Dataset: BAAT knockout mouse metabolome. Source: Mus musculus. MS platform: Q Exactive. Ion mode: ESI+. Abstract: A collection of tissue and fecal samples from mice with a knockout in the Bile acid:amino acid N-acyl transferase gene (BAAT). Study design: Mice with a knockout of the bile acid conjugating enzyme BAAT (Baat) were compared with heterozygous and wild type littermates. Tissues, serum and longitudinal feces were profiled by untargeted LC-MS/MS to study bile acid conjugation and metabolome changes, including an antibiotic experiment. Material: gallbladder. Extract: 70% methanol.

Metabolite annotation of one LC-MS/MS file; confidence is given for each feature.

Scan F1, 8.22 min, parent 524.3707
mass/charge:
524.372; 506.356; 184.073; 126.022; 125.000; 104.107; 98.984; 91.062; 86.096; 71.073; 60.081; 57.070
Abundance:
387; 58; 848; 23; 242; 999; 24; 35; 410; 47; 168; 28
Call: LPC 18:0, C26H54NO7P, [M+H]+; lysophosphatidylcholine by its class-specific fragments.
Assigned peaks: 60.081 C3H10N+; 86.096 C5H12N+; 104.107 C5H14NO+; 125.000 C2H6O4P+; 184.073 C5H15NO4P+; 524.372 C26H55NO7P+ (precursor)

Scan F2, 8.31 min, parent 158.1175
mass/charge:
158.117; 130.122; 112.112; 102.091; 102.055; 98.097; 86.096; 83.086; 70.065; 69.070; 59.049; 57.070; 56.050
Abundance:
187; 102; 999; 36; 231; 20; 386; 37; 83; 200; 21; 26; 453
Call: C8H16NO2+; most likely C8H15NO2 as [M+H]+. No structure assigned. Confidence 0.87.
Assigned peaks: 56.050 C3H6N+; 69.070 C5H9+ loss of C3H7NO2; 70.065 C4H8N+ loss of C4H8O2; 86.096 C5H12N+ loss of C3H4O2; 102.055 C4H8NO2+ loss of C4H8; 112.112 C7H14N+ loss of CH2O2; 130.122 C7H16NO+ loss of CO; 158.117 C8H16NO2+ (precursor)
Ranked candidates for C8H15NO2 [M+H]+: 2-(ethenylamino)-4-methylpentanoic acid, C=CNC(CC(C)C)C(=O)O (13%); 2-methyl-4-(2-methylpropyl)-1,3-oxazolidin-5-one, CC(C)CC1NC(C)OC1=O (4%); something else (83%)

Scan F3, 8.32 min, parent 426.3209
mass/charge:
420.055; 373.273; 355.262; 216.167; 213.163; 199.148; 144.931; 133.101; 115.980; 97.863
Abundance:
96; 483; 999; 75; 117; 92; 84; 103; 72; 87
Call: [M+NH4]+ of C24H40O5: cholic acid, CC(CCC(=O)O)C1CCC2C3C(O)CC4CC(O)CCC4(C)C3CC(O)C12C, or an isomer much like it. Likely class: Steroids and steroid derivatives. Confidence 0.93.
Assigned peaks: 199.148 C15H19+; 213.163 C16H21+; 355.262 C24H35O2+ loss of H9NO3; 373.273 C24H37O3+ loss of 2 H2O + NH3
Ranked candidates for C24H40O5 [M+NH4]+: cholic acid, CC(CCC(=O)O)C1CCC2C3C(O)CC4CC(O)CCC4(C)C3CC(O)C12C (31%); avicholic acid, CC(CCC(=O)O)C1C(O)CC2C3C(O)CC4CC(O)CCC4(C)C3CCC21C (4%); something else (65%)

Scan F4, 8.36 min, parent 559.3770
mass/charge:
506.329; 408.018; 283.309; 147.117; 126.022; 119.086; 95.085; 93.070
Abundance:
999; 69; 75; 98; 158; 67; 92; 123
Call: C29H55N2O6S+; most likely C29H51NO6S as [M+NH4]+. No structure assigned. Likely class: Steroids and steroid derivatives. Confidence 0.95.
Assigned peaks: 93.070 C7H9+; 95.085 C7H11+; 119.086 C9H11+; 126.022 C2H8NO3S+; 147.117 C11H15+; 506.329 C29H48NO4S+ loss of 2 H2O + NH3
Ranked candidates for C29H51NO6S [M+NH4]+: 3alpha,7alpha-dihydroxy-5beta-cholestan-26-oyl taurine, CC(CCCC(C)C1CCC2C3C(O)CC4CC(O)CCC4(C)C3CCC12C)C(=O)NCCS(=O)(=O)O (47%); CCC1C(O)C2C3CCC(C(C)CCCC(=O)NCCS(=O)(=O)O)C3C(C)CC2C2(C)CCC(O)CC12 (8%); CC(CCC(=O)N(CCS(=O)(=O)O)C(C)C)C1CCC2C3CCC4CC(O)CCC4(C)C3CC(O)C12C (4%); COC1CC2CCC(CCC3CC(O)CCC32C)C2CCC(C(C)CCC(=O)NCCS(=O)(=O)O)C12C (3%); something else (38%)

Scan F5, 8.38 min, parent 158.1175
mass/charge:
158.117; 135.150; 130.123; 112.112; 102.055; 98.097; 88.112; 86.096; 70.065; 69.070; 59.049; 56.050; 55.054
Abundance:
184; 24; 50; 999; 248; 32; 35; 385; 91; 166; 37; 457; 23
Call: C8H16NO2+; most likely C8H15NO2 as [M+H]+. No structure assigned. Confidence 0.86.
Assigned peaks: 56.050 C3H6N+; 69.070 C5H9+ loss of C3H7NO2; 70.065 C4H8N+ loss of C4H8O2; 86.096 C5H12N+ loss of C3H4O2; 102.055 C4H8NO2+ loss of C4H8; 112.112 C7H14N+ loss of CH2O2; 130.123 C7H16NO+ loss of CO; 158.117 C8H16NO2+ (precursor)
Ranked candidates for C8H15NO2 [M+H]+: 2-(ethenylamino)-4-methylpentanoic acid, C=CNC(CC(C)C)C(=O)O (13%); 2-methyl-4-(2-methylpropyl)-1,3-oxazolidin-5-one, CC(C)CC1NC(C)OC1=O (4%); something else (83%)

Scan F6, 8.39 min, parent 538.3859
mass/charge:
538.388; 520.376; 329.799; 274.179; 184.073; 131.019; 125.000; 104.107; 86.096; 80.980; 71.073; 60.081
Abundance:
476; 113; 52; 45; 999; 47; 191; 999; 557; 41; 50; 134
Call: lysophosphatidylcholine; LPC 19:0; C27H56NO7P; [M+H]+. The spectrum gives chain length, not branching or attachment site.
Assigned peaks: 60.081 C3H10N+; 86.096 C5H12N+; 104.107 C5H14NO+; 125.000 C2H6O4P+; 184.073 C5H15NO4P+; 274.179 C17H24NO2+; 520.376 C27H55NO6P+ loss of H2O; 538.388 C27H57NO7P+ (precursor)

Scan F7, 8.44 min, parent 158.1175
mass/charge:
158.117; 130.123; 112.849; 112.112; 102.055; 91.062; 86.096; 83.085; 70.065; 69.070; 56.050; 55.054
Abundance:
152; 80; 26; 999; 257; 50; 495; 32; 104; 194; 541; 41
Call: C8H16NO2+; most likely C8H15NO2 as [M+H]+. No structure assigned. Confidence 0.87.
Assigned peaks: 55.054 C4H7+; 56.050 C3H6N+; 69.070 C5H9+ loss of C3H7NO2; 70.065 C4H8N+ loss of C4H8O2; 86.096 C5H12N+ loss of C3H4O2; 102.055 C4H8NO2+ loss of C4H8; 112.112 C7H14N+ loss of CH2O2; 130.123 C7H16NO+ loss of CO; 158.117 C8H16NO2+ (precursor)
Ranked candidates for C8H15NO2 [M+H]+: 2-(ethenylamino)-4-methylpentanoic acid, C=CNC(CC(C)C)C(=O)O (13%); 2-methyl-4-(2-methylpropyl)-1,3-oxazolidin-5-one, CC(C)CC1NC(C)OC1=O (4%); something else (83%)

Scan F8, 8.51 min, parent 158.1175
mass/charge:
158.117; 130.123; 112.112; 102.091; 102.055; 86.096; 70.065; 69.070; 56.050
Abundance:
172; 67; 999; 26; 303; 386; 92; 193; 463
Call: C8H16NO2+; most likely C8H15NO2 as [M+H]+. No structure assigned. Confidence 0.87.
Assigned peaks: 56.050 C3H6N+; 69.070 C5H9+ loss of C3H7NO2; 70.065 C4H8N+ loss of C4H8O2; 86.096 C5H12N+ loss of C3H4O2; 102.055 C4H8NO2+ loss of C4H8; 112.112 C7H14N+ loss of CH2O2; 130.123 C7H16NO+ loss of CO; 158.117 C8H16NO2+ (precursor)
Ranked candidates for C8H15NO2 [M+H]+: 2-(ethenylamino)-4-methylpentanoic acid, C=CNC(CC(C)C)C(=O)O (13%); 2-methyl-4-(2-methylpropyl)-1,3-oxazolidin-5-one, CC(C)CC1NC(C)OC1=O (4%); something else (83%)

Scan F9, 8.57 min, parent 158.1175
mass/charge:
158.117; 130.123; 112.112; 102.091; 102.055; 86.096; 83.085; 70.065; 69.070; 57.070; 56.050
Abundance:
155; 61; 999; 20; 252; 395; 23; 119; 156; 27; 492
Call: C8H16NO2+; most likely C8H15NO2 as [M+H]+. No structure assigned. Confidence 0.87.
Assigned peaks: 56.050 C3H6N+; 69.070 C5H9+ loss of C3H7NO2; 70.065 C4H8N+ loss of C4H8O2; 86.096 C5H12N+ loss of C3H4O2; 102.055 C4H8NO2+ loss of C4H8; 112.112 C7H14N+ loss of CH2O2; 130.123 C7H16NO+ loss of CO; 158.117 C8H16NO2+ (precursor)
Ranked candidates for C8H15NO2 [M+H]+: 2-(ethenylamino)-4-methylpentanoic acid, C=CNC(CC(C)C)C(=O)O (13%); 2-methyl-4-(2-methylpropyl)-1,3-oxazolidin-5-one, CC(C)CC1NC(C)OC1=O (4%); something else (83%)

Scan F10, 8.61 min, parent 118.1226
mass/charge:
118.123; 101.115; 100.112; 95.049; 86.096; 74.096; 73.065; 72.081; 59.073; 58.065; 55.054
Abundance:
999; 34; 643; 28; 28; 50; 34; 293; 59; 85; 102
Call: C6H16NO+; most likely C6H15NO as [M+H]+. No structure assigned. Confidence 0.99.
Assigned peaks: 55.054 C4H7+ loss of C2H9NO; 58.065 C3H8N+ loss of C3H8O; 72.081 C4H10N+ loss of C2H6O; 73.065 C4H9O+ loss of C2H7N; 74.096 C4H12N+ loss of C2H4O; 86.096 C5H12N+ loss of CH4O; 100.112 C6H14N+ loss of H2O; 118.123 C6H16NO+ (precursor)
Ranked candidates for C6H15NO [M+H]+: N,N-Diethylethanolamine, CCN(CC)CCO (38%); 3-(ethylamino)butan-2-ol, CCNC(C)C(C)O (7%); something else (55%)

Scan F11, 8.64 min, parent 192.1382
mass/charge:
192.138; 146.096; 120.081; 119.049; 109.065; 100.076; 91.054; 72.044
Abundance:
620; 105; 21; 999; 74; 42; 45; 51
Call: [M+H]+, C12H17NO, CCN(CC)C(=O)c1cccc(C)c1, DEET [level 2] Isomers are not excluded.
Assigned peaks: 72.044 C3H6NO+; 91.054 C7H7+ (*c1cccc(C)c1); 100.076 C5H10NO+ (*C(=O)N(CC)CC); 109.065 C7H9O+ loss of C5H9N; 119.049 C8H7O+ (*C(=O)c1cccc(C)c1); 192.138 C12H18NO+ (precursor)

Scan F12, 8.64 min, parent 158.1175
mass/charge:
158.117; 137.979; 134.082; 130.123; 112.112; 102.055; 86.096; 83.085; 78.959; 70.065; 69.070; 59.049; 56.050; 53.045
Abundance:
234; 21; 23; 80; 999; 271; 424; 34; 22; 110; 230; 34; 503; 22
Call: C8H16NO2+; most likely C8H15NO2 as [M+H]+. No structure assigned. Confidence 0.86.
Assigned peaks: 56.050 C3H6N+; 69.070 C5H9+ loss of C3H7NO2; 70.065 C4H8N+ loss of C4H8O2; 86.096 C5H12N+ loss of C3H4O2; 102.055 C4H8NO2+ loss of C4H8; 112.112 C7H14N+ loss of CH2O2; 130.123 C7H16NO+ loss of CO; 158.117 C8H16NO2+ (precursor)
Ranked candidates for C8H15NO2 [M+H]+: 2-(ethenylamino)-4-methylpentanoic acid, C=CNC(CC(C)C)C(=O)O (13%); 2-methyl-4-(2-methylpropyl)-1,3-oxazolidin-5-one, CC(C)CC1NC(C)OC1=O (4%); something else (83%)

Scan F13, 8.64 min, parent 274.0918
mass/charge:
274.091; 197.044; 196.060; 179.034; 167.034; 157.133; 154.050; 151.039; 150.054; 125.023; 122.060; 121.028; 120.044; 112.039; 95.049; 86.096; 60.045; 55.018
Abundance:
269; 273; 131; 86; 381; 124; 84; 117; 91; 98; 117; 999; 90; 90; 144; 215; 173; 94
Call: The ion is C11H16NO7+. Confidence 1.00.
Assigned peaks: 55.018 C3H3O+; 60.045 C2H6NO+; 86.096 C5H12N+; 95.049 C6H7O+; 112.039 C5H6NO2+; 120.044 C7H6NO+; 121.028 C7H5O2+; 122.060 C7H8NO+; 125.023 C6H5O3+; 150.054 C8H8NO2+; 151.039 C8H7O3+; 154.050 C7H8NO3+; 167.034 C8H7O4+; 179.034 C9H7O4+ loss of C2H9NO3; 196.060 C9H10NO4+ loss of C2H6O3; 197.044 C9H9O5+ loss of C2H7NO2; 274.091 C11H16NO7+ (precursor)

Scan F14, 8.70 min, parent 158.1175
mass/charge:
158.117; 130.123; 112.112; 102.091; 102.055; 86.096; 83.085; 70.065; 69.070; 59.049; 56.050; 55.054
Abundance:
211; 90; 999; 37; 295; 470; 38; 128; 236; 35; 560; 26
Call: C8H16NO2+; most likely C8H15NO2 as [M+H]+. No structure assigned. Confidence 0.87.
Assigned peaks: 56.050 C3H6N+; 69.070 C5H9+ loss of C3H7NO2; 70.065 C4H8N+ loss of C4H8O2; 86.096 C5H12N+ loss of C3H4O2; 102.055 C4H8NO2+ loss of C4H8; 112.112 C7H14N+ loss of CH2O2; 130.123 C7H16NO+ loss of CO; 158.117 C8H16NO2+ (precursor)
Ranked candidates for C8H15NO2 [M+H]+: 2-(ethenylamino)-4-methylpentanoic acid, C=CNC(CC(C)C)C(=O)O (13%); 2-methyl-4-(2-methylpropyl)-1,3-oxazolidin-5-one, CC(C)CC1NC(C)OC1=O (4%); something else (83%)

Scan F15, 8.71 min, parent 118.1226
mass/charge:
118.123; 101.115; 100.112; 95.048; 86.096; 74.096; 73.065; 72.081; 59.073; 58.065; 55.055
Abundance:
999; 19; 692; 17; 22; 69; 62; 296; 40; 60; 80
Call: C6H16NO+; most likely C6H15NO as [M+H]+. No structure assigned. Confidence 0.98.
Assigned peaks: 55.055 C4H7+ loss of C2H9NO; 58.065 C3H8N+ loss of C3H8O; 72.081 C4H10N+ loss of C2H6O; 73.065 C4H9O+ loss of C2H7N; 74.096 C4H12N+ loss of C2H4O; 100.112 C6H14N+ loss of H2O; 118.123 C6H16NO+ (precursor)
Ranked candidates for C6H15NO [M+H]+: N,N-Diethylethanolamine, CCN(CC)CCO (38%); 3-(ethylamino)butan-2-ol, CCNC(C)C(C)O (7%); something else (55%)

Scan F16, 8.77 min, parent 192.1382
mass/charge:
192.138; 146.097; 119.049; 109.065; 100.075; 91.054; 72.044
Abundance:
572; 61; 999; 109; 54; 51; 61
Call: C12H17NO, seen as [M+H]+. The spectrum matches DEET, CCN(CC)C(=O)c1cccc(C)c1 (MSI level 2). Belongs to Benzene and substituted derivatives.
Assigned peaks: 72.044 C3H6NO+; 91.054 C7H7+ (*c1cccc(C)c1); 100.075 C5H10NO+ (*C(=O)N(CC)CC); 109.065 C7H9O+ loss of C5H9N; 119.049 C8H7O+ (*C(=O)c1cccc(C)c1); 192.138 C12H18NO+ (precursor)

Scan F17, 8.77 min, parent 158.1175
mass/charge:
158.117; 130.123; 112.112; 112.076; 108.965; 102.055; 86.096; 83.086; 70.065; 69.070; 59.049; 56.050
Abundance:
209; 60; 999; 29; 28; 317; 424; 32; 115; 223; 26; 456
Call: C8H16NO2+; most likely C8H15NO2 as [M+H]+. No structure assigned. Confidence 0.87.
Assigned peaks: 56.050 C3H6N+; 69.070 C5H9+ loss of C3H7NO2; 70.065 C4H8N+ loss of C4H8O2; 86.096 C5H12N+ loss of C3H4O2; 102.055 C4H8NO2+ loss of C4H8; 112.112 C7H14N+ loss of CH2O2; 130.123 C7H16NO+ loss of CO; 158.117 C8H16NO2+ (precursor)
Ranked candidates for C8H15NO2 [M+H]+: 2-(ethenylamino)-4-methylpentanoic acid, C=CNC(CC(C)C)C(=O)O (13%); 2-methyl-4-(2-methylpropyl)-1,3-oxazolidin-5-one, CC(C)CC1NC(C)OC1=O (4%); something else (83%)

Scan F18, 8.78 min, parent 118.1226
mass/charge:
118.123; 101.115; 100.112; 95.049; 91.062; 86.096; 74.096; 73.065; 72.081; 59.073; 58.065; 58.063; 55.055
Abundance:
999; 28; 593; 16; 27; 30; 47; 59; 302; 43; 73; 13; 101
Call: C6H16NO+; most likely C6H15NO as [M+H]+. No structure assigned. Confidence 0.97.
Assigned peaks: 55.055 C4H7+ loss of C2H9NO; 58.065 C3H8N+ loss of C3H8O; 72.081 C4H10N+ loss of C2H6O; 73.065 C4H9O+ loss of C2H7N; 74.096 C4H12N+ loss of C2H4O; 86.096 C5H12N+ loss of CH4O; 100.112 C6H14N+ loss of H2O; 118.123 C6H16NO+ (precursor)
Ranked candidates for C6H15NO [M+H]+: N,N-Diethylethanolamine, CCN(CC)CCO (37%); 3-(ethylamino)butan-2-ol, CCNC(C)C(C)O (7%); something else (56%)

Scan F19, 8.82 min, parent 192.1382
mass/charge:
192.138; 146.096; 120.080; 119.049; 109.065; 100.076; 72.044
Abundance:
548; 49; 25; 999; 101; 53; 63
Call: The ion is C12H18NO+. Confidence 1.00.
Assigned peaks: 72.044 C3H6NO+; 100.076 C5H10NO+ loss of C7H8; 109.065 C7H9O+ loss of C5H9N; 119.049 C8H7O+ loss of C4H11N; 146.096 C10H12N+ loss of C2H6O; 192.138 C12H18NO+ (precursor)

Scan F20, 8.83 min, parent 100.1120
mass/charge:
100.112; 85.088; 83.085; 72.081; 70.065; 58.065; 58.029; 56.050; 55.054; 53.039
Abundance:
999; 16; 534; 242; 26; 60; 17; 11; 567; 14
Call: The ion is C6H14N+. Likely class: Organonitrogen compounds. Possibly formed in the source. Confidence 1.00.
Assigned peaks: 55.054 C4H7+ loss of C2H7N; 58.065 C3H8N+ loss of C3H6; 70.065 C4H8N+ loss of C2H6; 72.081 C4H10N+ loss of C2H4; 83.085 C6H11+ loss of NH3; 100.112 C6H14N+ (precursor)

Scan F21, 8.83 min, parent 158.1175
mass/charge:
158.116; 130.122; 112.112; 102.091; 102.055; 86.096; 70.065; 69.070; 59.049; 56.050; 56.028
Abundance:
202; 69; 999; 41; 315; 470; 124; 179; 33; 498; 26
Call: C8H16NO2+; most likely C8H15NO2 as [M+H]+. No structure assigned. Confidence 0.87.
Assigned peaks: 56.050 C3H6N+; 69.070 C5H9+ loss of C3H7NO2; 70.065 C4H8N+ loss of C4H8O2; 86.096 C5H12N+ loss of C3H4O2; 102.055 C4H8NO2+ loss of C4H8; 102.091 C5H12NO+ loss of C3H4O; 112.112 C7H14N+ loss of CH2O2; 130.122 C7H16NO+ loss of CO; 158.116 C8H16NO2+ (precursor)
Ranked candidates for C8H15NO2 [M+H]+: 2-(ethenylamino)-4-methylpentanoic acid, C=CNC(CC(C)C)C(=O)O (13%); 2-methyl-4-(2-methylpropyl)-1,3-oxazolidin-5-one, CC(C)CC1NC(C)OC1=O (4%); something else (83%)

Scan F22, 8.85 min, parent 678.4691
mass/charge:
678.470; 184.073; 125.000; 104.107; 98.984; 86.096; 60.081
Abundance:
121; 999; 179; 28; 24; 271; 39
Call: The ion is C35H69NO9P+. Likely class: Glycerophospholipids. Confidence 0.98.
Assigned peaks: 86.096 C5H12N+; 125.000 C2H6O4P+; 184.073 C5H15NO4P+; 678.470 C35H69NO9P+ (precursor)

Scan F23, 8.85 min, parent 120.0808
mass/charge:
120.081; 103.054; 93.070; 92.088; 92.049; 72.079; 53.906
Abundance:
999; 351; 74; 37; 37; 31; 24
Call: The ion is C8H10N+. Confidence 1.00.
Assigned peaks: 92.049 C6H6N+ loss of C2H4; 93.070 C7H9+ loss of HCN; 103.054 C8H7+ loss of NH3; 120.081 C8H10N+ (precursor)

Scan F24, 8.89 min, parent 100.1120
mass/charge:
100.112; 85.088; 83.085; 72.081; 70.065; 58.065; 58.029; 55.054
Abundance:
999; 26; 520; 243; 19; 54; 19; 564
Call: The ion is C6H14N+. Likely class: Organonitrogen compounds. Possibly formed in the source. Confidence 1.00.
Assigned peaks: 55.054 C4H7+ loss of C2H7N; 58.065 C3H8N+ loss of C3H6; 72.081 C4H10N+ loss of C2H4; 83.085 C6H11+ loss of NH3; 100.112 C6H14N+ (precursor)

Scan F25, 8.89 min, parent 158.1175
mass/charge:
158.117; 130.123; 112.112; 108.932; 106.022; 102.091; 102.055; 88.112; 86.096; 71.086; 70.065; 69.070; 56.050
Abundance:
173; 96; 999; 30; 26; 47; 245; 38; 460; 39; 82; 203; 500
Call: C8H16NO2+; most likely C8H15NO2 as [M+H]+. No structure assigned. Confidence 0.86.
Assigned peaks: 56.050 C3H6N+; 69.070 C5H9+ loss of C3H7NO2; 70.065 C4H8N+ loss of C4H8O2; 86.096 C5H12N+ loss of C3H4O2; 102.055 C4H8NO2+ loss of C4H8; 102.091 C5H12NO+ loss of C3H4O; 112.112 C7H14N+ loss of CH2O2; 130.123 C7H16NO+ loss of CO; 158.117 C8H16NO2+ (precursor)
Ranked candidates for C8H15NO2 [M+H]+: 2-(ethenylamino)-4-methylpentanoic acid, C=CNC(CC(C)C)C(=O)O (13%); 2-methyl-4-(2-methylpropyl)-1,3-oxazolidin-5-one, CC(C)CC1NC(C)OC1=O (4%); something else (83%)

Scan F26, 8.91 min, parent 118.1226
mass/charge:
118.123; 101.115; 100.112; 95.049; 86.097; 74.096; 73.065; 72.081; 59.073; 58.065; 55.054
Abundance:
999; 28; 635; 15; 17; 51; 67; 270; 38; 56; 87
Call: C6H16NO+; most likely C6H15NO as [M+H]+. No structure assigned. Confidence 0.98.
Assigned peaks: 55.054 C4H7+ loss of C2H9NO; 58.065 C3H8N+ loss of C3H8O; 72.081 C4H10N+ loss of C2H6O; 73.065 C4H9O+ loss of C2H7N; 74.096 C4H12N+ loss of C2H4O; 100.112 C6H14N+ loss of H2O; 118.123 C6H16NO+ (precursor)
Ranked candidates for C6H15NO [M+H]+: N,N-Diethylethanolamine, CCN(CC)CCO (38%); 3-(ethylamino)butan-2-ol, CCNC(C)C(C)O (7%); something else (55%)

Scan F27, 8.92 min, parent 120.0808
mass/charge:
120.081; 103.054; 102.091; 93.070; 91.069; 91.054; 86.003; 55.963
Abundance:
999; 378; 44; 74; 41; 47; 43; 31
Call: The ion is C8H10N+. Confidence 0.99.
Assigned peaks: 91.054 C7H7+ loss of CH3N; 93.070 C7H9+ loss of HCN; 103.054 C8H7+ loss of NH3; 120.081 C8H10N+ (precursor)

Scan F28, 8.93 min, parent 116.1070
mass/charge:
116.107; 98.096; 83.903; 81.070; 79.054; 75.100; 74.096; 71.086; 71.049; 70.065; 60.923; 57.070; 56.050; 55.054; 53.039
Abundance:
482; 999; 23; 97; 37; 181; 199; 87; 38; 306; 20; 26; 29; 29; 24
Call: The ion is C6H14NO+. Confidence 1.00.
Assigned peaks: 70.065 C4H8N+ loss of C2H6O; 71.086 C5H11+ loss of CH3NO; 74.096 C4H12N+ loss of C2H2O; 81.070 C6H9+ loss of H2O + NH3; 98.096 C6H12N+ loss of H2O; 116.107 C6H14NO+ (precursor)

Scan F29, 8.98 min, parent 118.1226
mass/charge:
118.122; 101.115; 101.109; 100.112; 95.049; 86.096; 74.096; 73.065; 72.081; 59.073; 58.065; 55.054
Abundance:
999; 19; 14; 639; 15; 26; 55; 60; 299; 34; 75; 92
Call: C6H16NO+; most likely C6H15NO as [M+H]+. No structure assigned. Confidence 0.98.
Assigned peaks: 55.054 C4H7+ loss of C2H9NO; 58.065 C3H8N+ loss of C3H8O; 72.081 C4H10N+ loss of C2H6O; 73.065 C4H9O+ loss of C2H7N; 74.096 C4H12N+ loss of C2H4O; 86.096 C5H12N+ loss of CH4O; 100.112 C6H14N+ loss of H2O; 118.122 C6H16NO+ (precursor)
Ranked candidates for C6H15NO [M+H]+: N,N-Diethylethanolamine, CCN(CC)CCO (38%); 3-(ethylamino)butan-2-ol, CCNC(C)C(C)O (7%); something else (55%)
